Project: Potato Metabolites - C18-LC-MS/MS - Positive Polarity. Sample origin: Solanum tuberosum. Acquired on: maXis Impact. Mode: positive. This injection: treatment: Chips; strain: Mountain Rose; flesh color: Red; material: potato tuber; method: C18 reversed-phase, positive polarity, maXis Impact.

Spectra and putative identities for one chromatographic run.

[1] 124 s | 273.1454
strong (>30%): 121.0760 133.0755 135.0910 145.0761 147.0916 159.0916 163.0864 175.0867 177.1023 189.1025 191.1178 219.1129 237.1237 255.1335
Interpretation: Likely formula C12H20N2O5 ([M+H]+, ion C12H21N2O5+).
Chance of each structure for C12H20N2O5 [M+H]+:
  4-[5-(3,4-dihydroxybutyl)pyrazin-2-yl]butane-1,2,3-triol, OCC(O)CCc1cnc(CC(O)C(O)CO)cn1: 18%
  other: 82%
Annotated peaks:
  m/z 121.0760 C7H9N2+
  m/z 133.0755 C8H9N2+
  m/z 145.0761 C9H9N2+
  m/z 159.0916 C10H11N2+
  m/z 163.0864 C9H11N2O+
  m/z 175.0867 C10H11N2O+ loss of C2H10O4
  m/z 177.1023 C10H13N2O+ loss of C2H8O4
  m/z 189.1025 C11H13N2O+ loss of CH8O4
  m/z 191.1178 C11H15N2O+ loss of CH6O4
  m/z 219.1129 C12H15N2O2+ loss of 3 H2O
  m/z 237.1237 C12H17N2O3+ loss of 2 H2O
  m/z 255.1335 C12H19N2O4+ loss of H2O

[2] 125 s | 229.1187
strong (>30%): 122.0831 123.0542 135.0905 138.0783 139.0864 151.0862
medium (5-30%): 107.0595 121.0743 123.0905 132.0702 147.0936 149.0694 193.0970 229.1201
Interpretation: Likely formula C10H16N2O4 ([M+H]+, ion C10H17N2O4+).
Chance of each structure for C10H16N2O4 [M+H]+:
  1-(5-ethylpyrazin-2-yl)butane-1,2,3,4-tetrol, CCc1cnc(C(O)C(O)C(O)CO)cn1: 18%
  1-(6-ethylpyrazin-2-yl)butane-1,2,3,4-tetrol, CCc1cncc(C(O)C(O)C(O)CO)n1: 14%
  1-(5,6-dimethylpyrazin-2-yl)butane-1,2,3,4-tetrol, Cc1ncc(C(O)C(O)C(O)CO)nc1C: 4%
  other: 64%
Annotated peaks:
  m/z 107.0595 C6H7N2+
  m/z 122.0831 C7H10N2+•
  m/z 123.0542 C6H7N2O+
  m/z 123.0905 C7H11N2+
  m/z 138.0783 C7H10N2O+•
  m/z 139.0864 C7H11N2O+ loss of C3H6O3
  m/z 151.0862 C8H11N2O+ loss of C2H6O3
  m/z 193.0970 C10H13N2O2+ loss of 2 H2O
  m/z 229.1201 C10H17N2O4+ (precursor)

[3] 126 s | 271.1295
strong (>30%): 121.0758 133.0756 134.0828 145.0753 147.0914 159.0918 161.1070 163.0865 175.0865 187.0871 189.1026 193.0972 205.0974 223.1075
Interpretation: Likely formula C12H18N2O5 ([M+H]+, ion C12H19N2O5+).
Chance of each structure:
  OCC(O)C=Cc1cnc(CC(O)C(O)CO)cn1 as [M+H]+: 43%
  4-[6-(2,3,4-trihydroxybutyl)pyrazin-2-yl]butane-1,2,3-triol, OCC(O)C(O)Cc1cncc(CC(O)C(O)CO)n1 as [M+H-H2O]+: 6%
  other: 51%
Annotated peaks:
  m/z 121.0758 C7H9N2+
  m/z 133.0756 C8H9N2+
  m/z 134.0828 C8H10N2+•
  m/z 145.0753 C9H9N2+
  m/z 159.0918 C10H11N2+
  m/z 161.1070 C10H13N2+
  m/z 163.0865 C9H11N2O+
  m/z 175.0865 C10H11N2O+ loss of C2H8O4
  m/z 187.0871 C11H11N2O+ loss of CH8O4
  m/z 189.1026 C11H13N2O+ loss of CH6O4
  m/z 193.0972 C10H13N2O2+ loss of C2H6O3
  m/z 205.0974 C11H13N2O2+ loss of CH6O3
  m/z 223.1075 C11H15N2O3+ loss of CH4O2

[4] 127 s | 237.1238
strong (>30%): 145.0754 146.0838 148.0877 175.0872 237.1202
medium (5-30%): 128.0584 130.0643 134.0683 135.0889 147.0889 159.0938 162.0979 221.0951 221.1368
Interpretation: Best ion formula, uncertain: C12H17N2O3+.
Annotated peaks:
  m/z 130.0643 C9H8N+
  m/z 145.0754 C9H9N2+ loss of C3H8O3
  m/z 146.0838 C9H10N2+•
  m/z 148.0877 C10H12O+•
  m/z 175.0872 C10H11N2O+ loss of C2H6O2

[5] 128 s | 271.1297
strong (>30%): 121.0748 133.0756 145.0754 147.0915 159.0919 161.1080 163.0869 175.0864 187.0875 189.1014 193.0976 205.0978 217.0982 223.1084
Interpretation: Likely formula C12H18N2O5 ([M+H]+, ion C12H19N2O5+).
Chance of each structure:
  OCC(O)C=Cc1cnc(CC(O)C(O)CO)cn1 as [M+H]+: 43%
  4-[6-(2,3,4-trihydroxybutyl)pyrazin-2-yl]butane-1,2,3-triol, OCC(O)C(O)Cc1cncc(CC(O)C(O)CO)n1 as [M+H-H2O]+: 6%
  other: 51%
Annotated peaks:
  m/z 121.0748 C7H9N2+
  m/z 133.0756 C8H9N2+
  m/z 145.0754 C9H9N2+
  m/z 159.0919 C10H11N2+
  m/z 161.1080 C10H13N2+
  m/z 163.0869 C9H11N2O+
  m/z 175.0864 C10H11N2O+ loss of C2H8O4
  m/z 187.0875 C11H11N2O+ loss of CH8O4
  m/z 189.1014 C11H13N2O+ loss of CH6O4
  m/z 193.0976 C10H13N2O2+ loss of C2H6O3
  m/z 205.0978 C11H13N2O2+ loss of CH6O3
  m/z 217.0982 C12H13N2O2+ loss of 3 H2O
  m/z 223.1084 C11H15N2O3+ loss of CH4O2

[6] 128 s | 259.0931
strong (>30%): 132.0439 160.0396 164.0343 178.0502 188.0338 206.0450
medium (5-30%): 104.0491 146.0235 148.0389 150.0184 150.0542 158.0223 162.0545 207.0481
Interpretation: Ion formula C10H15N2O6+; adduct and structure open.
Annotated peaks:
  m/z 104.0491 C7H6N+
  m/z 132.0439 C8H6NO+
  m/z 148.0389 C8H6NO2+
  m/z 150.0184 C7H4NO3+
  m/z 150.0542 C8H8NO2+
  m/z 160.0396 C9H6NO2+ loss of CH9NO4
  m/z 162.0545 C9H8NO2+ loss of CH7NO4
  m/z 164.0343 C8H6NO3+ loss of C2H9NO3
  m/z 178.0502 C9H8NO3+ loss of CH7NO3
  m/z 188.0338 C10H6NO3+ loss of H9NO3
  m/z 206.0450 C10H8NO4+ loss of 2 H2O + NH3

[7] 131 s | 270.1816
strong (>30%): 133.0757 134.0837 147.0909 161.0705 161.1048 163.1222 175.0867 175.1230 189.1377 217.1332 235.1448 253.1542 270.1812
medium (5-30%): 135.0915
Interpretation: Best ion formula, uncertain: C13H24N3O3+.
Annotated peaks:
  m/z 133.0757 C8H9N2+
  m/z 134.0837 C8H10N2+•
  m/z 163.1222 C10H15N2+
  m/z 175.0867 C10H11N2O+ loss of C3H13NO2
  m/z 175.1230 C11H15N2+ loss of C2H9NO3
  m/z 189.1377 C12H17N2+ loss of CH7NO3
  m/z 217.1332 C13H17N2O+ loss of 2 H2O + NH3
  m/z 235.1448 C13H19N2O2+ loss of H2O + NH3
  m/z 253.1542 C13H21N2O3+ loss of NH3
  m/z 270.1812 C13H24N3O3+ (precursor)

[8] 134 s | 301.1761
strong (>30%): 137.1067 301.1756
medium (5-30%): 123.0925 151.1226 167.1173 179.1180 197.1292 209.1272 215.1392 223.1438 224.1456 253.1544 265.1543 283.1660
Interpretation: Formula C14H24N2O5 ([M+H]+), rings plus double bonds: 4. No structure assigned.
Annotated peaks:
  m/z 123.0925 C7H11N2+
  m/z 137.1067 C8H13N2+
  m/z 151.1226 C9H15N2+
  m/z 167.1173 C9H15N2O+
  m/z 179.1180 C10H15N2O+
  m/z 197.1292 C10H17N2O2+
  m/z 209.1272 C11H17N2O2+ loss of C3H8O3
  m/z 215.1392 C10H19N2O3+ loss of C4H6O2
  m/z 223.1438 C12H19N2O2+ loss of C2H6O3
  m/z 253.1544 C13H21N2O3+ loss of CH4O2
  m/z 265.1543 C14H21N2O3+ loss of 2 H2O
  m/z 283.1660 C14H23N2O4+ loss of H2O
  m/z 301.1756 C14H25N2O5+ (precursor)

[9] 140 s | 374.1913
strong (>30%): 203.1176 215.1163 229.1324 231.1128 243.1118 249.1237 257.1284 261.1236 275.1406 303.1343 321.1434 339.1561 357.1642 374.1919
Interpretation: Best ion formula, uncertain: C16H28N3O7+.
Annotated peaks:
  m/z 203.1176 C12H15N2O+
  m/z 215.1163 C13H15N2O+
  m/z 229.1324 C14H17N2O+
  m/z 231.1128 C13H15N2O2+
  m/z 243.1118 C14H15N2O2+
  m/z 249.1237 C13H17N2O3+
  m/z 257.1284 C15H17N2O2+
  m/z 261.1236 C14H17N2O3+
  m/z 275.1406 C15H19N2O3+ loss of CH9NO4
  m/z 303.1343 C16H19N2O4+ loss of H9NO3
  m/z 321.1434 C16H21N2O5+ loss of 2 H2O + NH3
  m/z 339.1561 C16H23N2O6+ loss of H2O + NH3
  m/z 357.1642 C16H25N2O7+ loss of NH3
  m/z 374.1919 C16H28N3O7+ (precursor)

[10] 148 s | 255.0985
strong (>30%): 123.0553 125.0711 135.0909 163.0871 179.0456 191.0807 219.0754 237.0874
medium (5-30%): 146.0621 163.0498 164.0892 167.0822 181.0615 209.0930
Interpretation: Best ion formula, uncertain: C11H15N2O5+.
Annotated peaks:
  m/z 123.0553 C6H7N2O+
  m/z 125.0711 C6H9N2O+
  m/z 163.0498 C8H7N2O2+ loss of C3H8O3
  m/z 163.0871 C9H11N2O+ loss of C2H4O4
  m/z 167.0822 C8H11N2O2+ loss of C3H4O3
  m/z 179.0456 C8H7N2O3+ loss of C3H8O2
  m/z 181.0615 C8H9N2O3+ loss of C3H6O2
  m/z 191.0807 C10H11N2O2+ loss of CH2O2 + H2O
  m/z 209.0930 C10H13N2O3+ loss of CH2O2
  m/z 219.0754 C11H11N2O3+ loss of 2 H2O
  m/z 237.0874 C11H13N2O4+ loss of H2O

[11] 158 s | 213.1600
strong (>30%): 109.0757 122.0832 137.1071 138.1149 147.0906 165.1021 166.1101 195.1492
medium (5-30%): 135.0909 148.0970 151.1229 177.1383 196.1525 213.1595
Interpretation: Ion formula C11H21N2O2+; adduct and structure open. Likely class: Azoles.
Annotated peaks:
  m/z 109.0757 C6H9N2+
  m/z 122.0832 C7H10N2+•
  m/z 137.1071 C8H13N2+ loss of C3H8O2
  m/z 151.1229 C9H15N2+ loss of C2H6O2
  m/z 165.1021 C9H13N2O+ loss of C2H8O
  m/z 166.1101 C9H14N2O+•
  m/z 177.1383 C11H17N2+ loss of 2 H2O
  m/z 195.1492 C11H19N2O+ loss of H2O
  m/z 213.1595 C11H21N2O2+ (precursor)

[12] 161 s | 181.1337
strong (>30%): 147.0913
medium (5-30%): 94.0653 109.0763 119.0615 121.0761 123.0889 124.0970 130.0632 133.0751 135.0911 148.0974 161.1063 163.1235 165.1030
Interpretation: Likely formula C10H16N2O ([M+H]+, ion C10H17N2O+).
Annotated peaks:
  m/z 94.0653 C6H8N+ loss of C4H9NO
  m/z 109.0763 C6H9N2+ loss of C4H8O
  m/z 119.0615 C7H7N2+ loss of C3H10O
  m/z 121.0761 C7H9N2+ loss of C3H8O
  m/z 133.0751 C8H9N2+ loss of C2H8O
  m/z 163.1235 C10H15N2+ loss of H2O
  m/z 165.1030 C9H13N2O+ loss of CH4

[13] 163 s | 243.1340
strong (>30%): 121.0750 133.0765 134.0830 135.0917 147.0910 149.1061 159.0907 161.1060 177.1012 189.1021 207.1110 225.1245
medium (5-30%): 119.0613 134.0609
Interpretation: Best ion formula, uncertain: C11H19N2O4+.
Annotated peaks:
  m/z 119.0613 C7H7N2+
  m/z 121.0750 C7H9N2+
  m/z 133.0765 C8H9N2+
  m/z 134.0609 C8H8NO+
  m/z 134.0830 C8H10N2+•
  m/z 149.1061 C9H13N2+ loss of C2H6O4
  m/z 159.0907 C10H11N2+ loss of CH8O4
  m/z 161.1060 C10H13N2+ loss of CH6O4
  m/z 177.1012 C10H13N2O+ loss of CH6O3
  m/z 189.1021 C11H13N2O+ loss of 3 H2O
  m/z 225.1245 C11H17N2O3+ loss of H2O

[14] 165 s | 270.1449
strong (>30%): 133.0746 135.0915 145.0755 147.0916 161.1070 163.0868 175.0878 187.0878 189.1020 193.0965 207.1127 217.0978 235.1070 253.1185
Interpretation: Ion formula C12H20N3O4+; adduct and structure open.
Annotated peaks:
  m/z 145.0755 C9H9N2+
  m/z 161.1070 C10H13N2+
  m/z 163.0868 C9H11N2O+
  m/z 175.0878 C10H11N2O+ loss of C2H9NO3
  m/z 187.0878 C11H11N2O+ loss of CH9NO3
  m/z 189.1020 C11H13N2O+ loss of CH7NO3
  m/z 193.0965 C10H13N2O2+ loss of C2H7NO2
  m/z 207.1127 C11H15N2O2+ loss of CH5NO2
  m/z 217.0978 C12H13N2O2+ loss of 2 H2O + NH3
  m/z 235.1070 C12H15N2O3+ loss of H2O + NH3
  m/z 253.1185 C12H17N2O4+ loss of NH3

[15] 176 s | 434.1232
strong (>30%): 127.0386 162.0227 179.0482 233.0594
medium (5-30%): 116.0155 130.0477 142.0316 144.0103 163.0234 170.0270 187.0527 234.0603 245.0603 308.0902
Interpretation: Likely formula C16H23N3O9S ([M+H]+, ion C16H24N3O9S+). Likely class: Carboxylic acids and derivatives.
Annotated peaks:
  m/z 116.0155 C4H6NOS+
  m/z 127.0386 C6H7O3+
  m/z 142.0316 C6H8NOS+
  m/z 144.0103 C5H6NO2S+
  m/z 162.0227 C5H8NO3S+
  m/z 170.0270 C7H8NO2S+
  m/z 308.0902 C10H18N3O6S+

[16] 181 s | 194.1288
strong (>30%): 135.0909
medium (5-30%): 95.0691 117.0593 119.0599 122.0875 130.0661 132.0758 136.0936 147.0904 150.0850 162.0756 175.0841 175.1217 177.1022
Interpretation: Likely formula C10H15N3O ([M+H]+, ion C10H16N3O+).
Chance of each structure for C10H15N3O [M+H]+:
  Sabcomeline, CON=C(C#N)C1CN2CCC1CC2: 23%
  CC(=N)NCc1ccc(O)c(CN)c1 (in silico): 3%
  CC(=O)Nc1cc(N)c(C)c(N)c1C (in silico): 3%
  other: 71%
Annotated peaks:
  m/z 119.0599 C7H7N2+ loss of C3H9NO
  m/z 130.0661 C9H8N+ loss of CH8N2O
  m/z 177.1022 C10H13N2O+ loss of NH3

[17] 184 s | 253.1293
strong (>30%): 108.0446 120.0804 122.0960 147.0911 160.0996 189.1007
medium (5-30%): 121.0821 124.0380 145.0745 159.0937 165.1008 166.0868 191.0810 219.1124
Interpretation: C11H17N4O3+ fits the precursor and fragments; [M+H]+ of C11H16N4O3. Structure not assigned.
Annotated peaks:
  m/z 108.0446 C6H6NO+
  m/z 120.0804 C8H10N+
  m/z 122.0960 C8H12N+
  m/z 160.0996 C10H12N2+•
  m/z 165.1008 C9H13N2O+ loss of C2H4N2O2
  m/z 166.0868 C9H12NO2+ loss of C2H5N3O
  m/z 191.0810 C10H11N2O2+ loss of CH6N2O

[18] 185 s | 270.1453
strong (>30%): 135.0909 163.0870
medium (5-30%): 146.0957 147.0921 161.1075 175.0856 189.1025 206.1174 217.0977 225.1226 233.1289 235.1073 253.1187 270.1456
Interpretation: Likely formula C12H19N3O4 ([M+H]+, ion C12H20N3O4+).
Annotated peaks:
  m/z 146.0957 C10H12N+
  m/z 161.1075 C10H13N2+
  m/z 163.0870 C9H11N2O+
  m/z 175.0856 C10H11N2O+ loss of C2H9NO3
  m/z 189.1025 C11H13N2O+ loss of CH7NO3
  m/z 217.0977 C12H13N2O2+ loss of 2 H2O + NH3
  m/z 225.1226 C11H17N2O3+ loss of CH3NO
  m/z 235.1073 C12H15N2O3+ loss of H2O + NH3
  m/z 253.1187 C12H17N2O4+ loss of NH3
  m/z 270.1456 C12H20N3O4+ (precursor)

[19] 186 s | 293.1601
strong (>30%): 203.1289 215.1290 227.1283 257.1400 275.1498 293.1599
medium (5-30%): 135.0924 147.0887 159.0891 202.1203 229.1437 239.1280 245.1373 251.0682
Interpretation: Likely formula C14H20N4O3 ([M+H]+, ion C14H21N4O3+).
Annotated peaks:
  m/z 202.1203 C11H14N4+•
  m/z 203.1289 C11H15N4+ loss of C3H6O3
  m/z 215.1290 C12H15N4+ loss of C2H6O3
  m/z 227.1283 C13H15N4+ loss of CH6O3
  m/z 229.1437 C13H17N4+ loss of CH2O2 + H2O
  m/z 239.1280 C14H15N4+ loss of 3 H2O
  m/z 257.1400 C14H17N4O+ loss of 2 H2O
  m/z 275.1498 C14H19N4O2+ loss of H2O
  m/z 293.1599 C14H21N4O3+ (precursor)

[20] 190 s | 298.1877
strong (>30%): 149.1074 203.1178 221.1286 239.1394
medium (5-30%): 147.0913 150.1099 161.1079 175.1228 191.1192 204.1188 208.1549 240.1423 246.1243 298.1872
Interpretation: Best ion formula, uncertain: C13H24N5O3+.
Annotated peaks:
  m/z 149.1074 C9H13N2+
  m/z 161.1079 C10H13N2+
  m/z 175.1228 C11H15N2+
  m/z 191.1192 C11H15N2O+
  m/z 203.1178 C12H15N2O+ loss of CH9N3O2
  m/z 208.1549 C10H18N5+ loss of C3H6O3
  m/z 221.1286 C12H17N2O2+ loss of CH7N3O
  m/z 239.1394 C12H19N2O3+ loss of CH5N3
  m/z 298.1872 C13H24N5O3+ (precursor)

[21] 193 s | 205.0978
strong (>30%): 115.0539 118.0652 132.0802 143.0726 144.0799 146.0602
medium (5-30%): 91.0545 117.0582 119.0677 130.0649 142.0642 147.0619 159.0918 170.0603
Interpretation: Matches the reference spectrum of Tryptophan. Formula C11H12N2O2, ion [M+H]+, structure NC(Cc1c[nH]c2ccccc12)C(=O)O.
Annotated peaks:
  m/z 91.0545 C7H7+
  m/z 115.0539 C9H7+ loss of C2H6N2O2
  m/z 117.0582 C8H7N+•
  m/z 118.0652 C8H8N+ (*c1c[nH]c2ccccc12)
  m/z 130.0649 C9H8N+ indolylmethyl (quinolinium)
  m/z 132.0802 C9H10N+ (*Cc1c[nH]c2ccccc12)
  m/z 142.0642 C10H8N+ loss of CH5NO2
  m/z 143.0726 C10H9N+•
  m/z 144.0799 C10H10N+ loss of CH3NO2
  m/z 146.0602 C9H8NO+ loss of C2H5NO
  m/z 159.0918 C10H11N2+ tryptophan immonium
  m/z 170.0603 C11H8NO+ loss of H2O + NH3

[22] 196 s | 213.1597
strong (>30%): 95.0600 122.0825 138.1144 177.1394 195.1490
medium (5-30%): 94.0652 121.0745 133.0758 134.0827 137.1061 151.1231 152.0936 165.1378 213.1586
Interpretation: Likely formula C11H20N2O2 ([M+H]+, ion C11H21N2O2+). Likely class: Azoles.
Annotated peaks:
  m/z 94.0652 C6H8N+
  m/z 95.0600 C5H7N2+
  m/z 122.0825 C7H10N2+•
  m/z 133.0758 C8H9N2+ loss of C3H12O2
  m/z 134.0827 C8H10N2+•
  m/z 137.1061 C8H13N2+ loss of C3H8O2
  m/z 151.1231 C9H15N2+ loss of C2H6O2
  m/z 152.0936 C8H12N2O+•
  m/z 165.1378 C10H17N2+ loss of CH4O2
  m/z 177.1394 C11H17N2+ loss of 2 H2O
  m/z 195.1490 C11H19N2O+ loss of H2O
  m/z 213.1586 C11H21N2O2+ (precursor)

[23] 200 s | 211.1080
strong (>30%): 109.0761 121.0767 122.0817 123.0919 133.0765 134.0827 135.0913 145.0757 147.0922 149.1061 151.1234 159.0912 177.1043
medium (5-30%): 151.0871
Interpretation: Ion formula C10H15N2O3+; adduct and structure open.
Annotated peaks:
  m/z 109.0761 C6H9N2+
  m/z 121.0767 C7H9N2+ loss of C3H6O3
  m/z 122.0817 C4H12NO3+ loss of C6H3N
  m/z 123.0919 C7H11N2+ loss of C3H4O3
  m/z 133.0765 C8H9N2+ loss of C2H6O3
  m/z 134.0827 C8H10N2+•
  m/z 145.0757 C9H9N2+ loss of CH6O3
  m/z 149.1061 C9H13N2+ loss of CH2O3
  m/z 151.0871 C8H11N2O+ loss of C2H4O2

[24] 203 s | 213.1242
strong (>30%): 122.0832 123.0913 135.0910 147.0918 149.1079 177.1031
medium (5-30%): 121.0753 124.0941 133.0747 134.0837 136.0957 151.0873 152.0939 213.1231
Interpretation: Likely formula C10H16N2O3 ([M+H]+, ion C10H17N2O3+).
Chance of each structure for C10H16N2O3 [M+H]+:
  4-(5,6-dimethylpyrazin-2-yl)butane-1,2,3-triol, Cc1ncc(CC(O)C(O)CO)nc1C: 13%
  Cc1cnc(C)c(CC(O)C(O)CO)n1 (in silico): 6%
  Cc1cnc(CC(O)C(O)CO)c(C)n1 (in silico): 3%
  other: 78%
Annotated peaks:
  m/z 121.0753 C7H9N2+ loss of C3H8O3
  m/z 122.0832 C7H10N2+•
  m/z 123.0913 C7H11N2+ loss of C3H6O3
  m/z 133.0747 C8H9N2+ loss of C2H8O3
  m/z 134.0837 C8H10N2+•
  m/z 149.1079 C9H13N2+ loss of CH2O2 + H2O
  m/z 151.0873 C8H11N2O+ loss of C2H6O2
  m/z 152.0939 C8H12N2O+•
  m/z 177.1031 C10H13N2O+ loss of 2 H2O
  m/z 213.1231 C10H17N2O3+ (precursor)

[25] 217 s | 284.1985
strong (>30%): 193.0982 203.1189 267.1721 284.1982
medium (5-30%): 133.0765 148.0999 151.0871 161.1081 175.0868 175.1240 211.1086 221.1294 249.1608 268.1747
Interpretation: Ion formula C14H26N3O3+; adduct and structure open.
Annotated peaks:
  m/z 133.0765 C8H9N2+
  m/z 148.0999 C9H12N2+•
  m/z 151.0871 C8H11N2O+
  m/z 175.1240 C11H15N2+
  m/z 203.1189 C12H15N2O+ loss of C2H11NO2
  m/z 211.1086 C10H15N2O3+ loss of C4H11N
  m/z 221.1294 C12H17N2O2+ loss of C2H9NO
  m/z 249.1608 C14H21N2O2+ loss of H2O + NH3
  m/z 267.1721 C14H23N2O3+ loss of NH3
  m/z 284.1982 C14H26N3O3+ (precursor)

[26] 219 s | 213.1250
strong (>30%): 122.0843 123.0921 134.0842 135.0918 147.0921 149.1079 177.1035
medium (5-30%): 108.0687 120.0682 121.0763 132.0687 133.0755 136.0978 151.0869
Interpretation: Likely formula C10H16N2O3 ([M+H]+, ion C10H17N2O3+).
Chance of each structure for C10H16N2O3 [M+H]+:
  4-(5,6-dimethylpyrazin-2-yl)butane-1,2,3-triol, Cc1ncc(CC(O)C(O)CO)nc1C: 13%
  Cc1cnc(C)c(CC(O)C(O)CO)n1 (in silico): 6%
  Cc1cnc(CC(O)C(O)CO)c(C)n1 (in silico): 3%
  other: 78%
Annotated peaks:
  m/z 108.0687 C6H8N2+•
  m/z 120.0682 C7H8N2+•
  m/z 121.0763 C7H9N2+ loss of C3H8O3
  m/z 122.0843 C7H10N2+•
  m/z 123.0921 C7H11N2+ loss of C3H6O3
  m/z 132.0687 C8H8N2+•
  m/z 133.0755 C8H9N2+ loss of C2H8O3
  m/z 134.0842 C8H10N2+•
  m/z 149.1079 C9H13N2+ loss of CH2O2 + H2O
  m/z 151.0869 C8H11N2O+ loss of C2H6O2

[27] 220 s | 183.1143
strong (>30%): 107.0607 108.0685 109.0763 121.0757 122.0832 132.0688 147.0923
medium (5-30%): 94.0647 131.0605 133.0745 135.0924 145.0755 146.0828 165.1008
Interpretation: Likely formula C9H14N2O2 ([M+H]+, ion C9H15N2O2+). Likely class: Diazines.
Annotated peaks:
  m/z 94.0647 C6H8N+ loss of C3H7NO2
  m/z 107.0607 C6H7N2+ loss of C3H8O2
  m/z 108.0685 C6H8N2+•
  m/z 109.0763 C6H9N2+ loss of C3H6O2
  m/z 121.0757 C7H9N2+ loss of C2H6O2
  m/z 122.0832 C7H10N2+•
  m/z 131.0605 C8H7N2+ loss of CH8O2
  m/z 132.0688 C8H8N2+•
  m/z 146.0828 C9H10N2+•

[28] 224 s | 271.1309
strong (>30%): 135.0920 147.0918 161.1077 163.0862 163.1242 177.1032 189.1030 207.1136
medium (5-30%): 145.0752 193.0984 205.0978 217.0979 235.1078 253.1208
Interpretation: Likely formula C12H18N2O5 ([M+H]+, ion C12H19N2O5+).
Annotated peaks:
  m/z 145.0752 C9H9N2+
  m/z 161.1077 C10H13N2+
  m/z 163.0862 C9H11N2O+
  m/z 177.1032 C10H13N2O+ loss of C2H6O4
  m/z 189.1030 C11H13N2O+ loss of CH6O4
  m/z 193.0984 C10H13N2O2+ loss of C2H6O3
  m/z 205.0978 C11H13N2O2+ loss of CH6O3
  m/z 207.1136 C11H15N2O2+ loss of CH2O2 + H2O
  m/z 217.0979 C12H13N2O2+ loss of 3 H2O
  m/z 235.1078 C12H15N2O3+ loss of 2 H2O

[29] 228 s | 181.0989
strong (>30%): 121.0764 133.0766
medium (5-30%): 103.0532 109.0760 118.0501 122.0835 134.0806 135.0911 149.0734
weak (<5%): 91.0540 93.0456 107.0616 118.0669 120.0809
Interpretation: Ion formula C9H13N2O2+; adduct and structure open.
Annotated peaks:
  m/z 91.0540 C7H7+ loss of C2H6N2O2
  m/z 103.0532 C8H7+ loss of CH6N2O2
  m/z 109.0760 C6H9N2+ loss of C3H4O2
  m/z 120.0809 C8H10N+ loss of CH3NO2
  m/z 121.0764 C7H9N2+ loss of C2H4O2
  m/z 122.0835 C7H10N2+•
  m/z 133.0766 C8H9N2+ loss of CH4O2

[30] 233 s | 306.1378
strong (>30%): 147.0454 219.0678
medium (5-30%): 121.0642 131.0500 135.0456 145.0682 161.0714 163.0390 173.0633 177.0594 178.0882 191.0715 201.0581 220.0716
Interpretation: Unassigned.

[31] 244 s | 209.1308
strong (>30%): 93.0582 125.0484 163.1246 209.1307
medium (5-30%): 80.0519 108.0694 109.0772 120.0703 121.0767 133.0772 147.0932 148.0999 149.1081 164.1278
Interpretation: Unknown.

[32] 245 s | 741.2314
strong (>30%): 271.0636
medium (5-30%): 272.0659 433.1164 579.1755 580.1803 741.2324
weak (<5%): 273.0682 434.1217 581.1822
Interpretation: No annotation.

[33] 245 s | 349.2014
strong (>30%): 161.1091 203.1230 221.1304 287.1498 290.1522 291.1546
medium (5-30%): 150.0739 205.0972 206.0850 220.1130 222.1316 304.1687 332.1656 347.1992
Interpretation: No confident match or formula.
